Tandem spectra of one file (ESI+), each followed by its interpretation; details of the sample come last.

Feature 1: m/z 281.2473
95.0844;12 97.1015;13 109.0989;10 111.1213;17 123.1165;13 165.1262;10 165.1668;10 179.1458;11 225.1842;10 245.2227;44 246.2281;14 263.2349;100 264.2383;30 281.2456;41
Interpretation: Composition C18H33O2+; not identified further. RT = 406 s.
Peak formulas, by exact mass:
95.0844 C7H11+ (C11H22O2 lost)
97.1015 C7H13+ (C11H20O2 lost)
123.1165 C9H15+ (C9H18O2 lost)
165.1262 C11H17O+ (C7H16O lost)
225.1842 C14H25O2+ (C4H8 lost)
263.2349 C18H31O+ (H2O lost)
281.2456 C18H33O2+ (precursor)

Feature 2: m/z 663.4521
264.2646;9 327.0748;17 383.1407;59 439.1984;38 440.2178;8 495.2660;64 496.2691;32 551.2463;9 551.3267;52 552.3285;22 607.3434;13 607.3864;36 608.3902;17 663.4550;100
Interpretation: Tentative: Tris(2,4-di-tert-butylphenyl)phosphate (C42H63O4P, [M+H]+), CC(C)(C)c1ccc(OP(=O)(Oc2ccc(C(C)(C)C)cc2C(C)(C)C)Oc2ccc(C(C)(C)C)cc2C(C)(C)C)c(C(C)(C)C)c1, or a close isomer. (Organic phosphoric acids and derivatives). RT = 522 s.
Peak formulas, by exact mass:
327.0748 C18H16O4P+
383.1407 C22H24O4P+
495.2660 C30H40O4P+ (C12H24 lost)
551.3267 C34H48O4P+ (C8H16 lost)
607.3864 C38H56O4P+ (C4H8 lost)
663.4550 C42H64O4P+ (precursor)

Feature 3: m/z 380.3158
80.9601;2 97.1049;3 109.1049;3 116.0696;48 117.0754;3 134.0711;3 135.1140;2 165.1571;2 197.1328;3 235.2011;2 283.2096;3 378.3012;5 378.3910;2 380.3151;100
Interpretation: C23H42NO3+; most likely C23H41NO3 as [M+H]+. No structure assigned. Likely class: Carboxylic acids and derivatives. RT = 443 s.
Peak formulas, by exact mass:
116.0696 C5H10NO2+
197.1328 C15H17+ (C8H25NO3 lost)
380.3151 C23H42NO3+ (precursor)

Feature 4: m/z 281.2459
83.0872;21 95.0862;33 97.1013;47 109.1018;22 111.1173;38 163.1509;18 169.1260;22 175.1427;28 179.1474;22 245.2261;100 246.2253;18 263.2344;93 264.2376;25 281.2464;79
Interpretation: Composition C18H33O2+; not identified further. Likely class: Fatty Acyls. RT = 404 s.
Peak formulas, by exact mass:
83.0872 C6H11+ (C12H22O2 lost)
95.0862 C7H11+ (C11H22O2 lost)
97.1013 C7H13+ (C11H20O2 lost)
109.1018 C8H13+ (C10H20O2 lost)
111.1173 C8H15+ (C10H18O2 lost)
245.2261 C18H29+ (2 H2O lost)
263.2344 C18H31O+ (H2O lost)
281.2464 C18H33O2+ (precursor)

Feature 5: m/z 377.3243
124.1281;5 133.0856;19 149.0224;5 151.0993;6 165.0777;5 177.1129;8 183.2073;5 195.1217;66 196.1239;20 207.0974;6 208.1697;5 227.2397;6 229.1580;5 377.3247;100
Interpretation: C21H45O5+; most likely C21H44O5 as [M+H]+. No structure assigned. Likely class: Organooxygen compounds. RT = 400 s.
Peak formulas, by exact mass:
195.1217 C8H19O5+ (C13H26 lost)
377.3247 C21H45O5+ (precursor)
Possible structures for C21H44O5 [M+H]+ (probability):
2-[2-[2-(2-tridecoxyethoxy)ethoxy]ethoxy]ethanol, CCCCCCCCCCCCCOCCOCCOCCOCCO (0.38)
2-[2-[2-(2-tridecan-6-yloxyethoxy)ethoxy]ethoxy]ethanol, CCCCCCCC(CCCCC)OCCOCCOCCOCCO (0.07)
2-[2-[2-(2-tridecan-7-yloxyethoxy)ethoxy]ethoxy]ethanol, CCCCCCC(CCCCCC)OCCOCCOCCOCCO (0.06)
2-[2-[2-(2-tridecan-5-yloxyethoxy)ethoxy]ethoxy]ethanol, CCCCCCCCC(CCCC)OCCOCCOCCOCCO (0.06)
other (0.43)

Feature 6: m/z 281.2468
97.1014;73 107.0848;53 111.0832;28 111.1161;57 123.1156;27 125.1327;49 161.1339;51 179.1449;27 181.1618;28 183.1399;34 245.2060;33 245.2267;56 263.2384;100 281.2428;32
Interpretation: Composition C18H33O2+; not identified further. RT = 444 s.
Peak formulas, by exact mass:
97.1014 C7H13+ (C11H20O2 lost)
107.0848 C8H11+ (C10H22O2 lost)
111.1161 C8H15+ (C10H18O2 lost)
123.1156 C9H15+ (C9H18O2 lost)
125.1327 C9H17+ (C9H16O2 lost)
179.1449 C12H19O+ (C6H14O lost)
183.1399 C11H19O2+ (C7H14 lost)
245.2267 C18H29+ (2 H2O lost)
263.2384 C18H31O+ (H2O lost)

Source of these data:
Source given for the study: environmental samples
Acquired on: maXis
Run details: treatment: cadaver decomposition; setting: temperate forest facility; material: soil swab near human cadaver; method: reverse phase C18, positive ESI, maXis II
Title: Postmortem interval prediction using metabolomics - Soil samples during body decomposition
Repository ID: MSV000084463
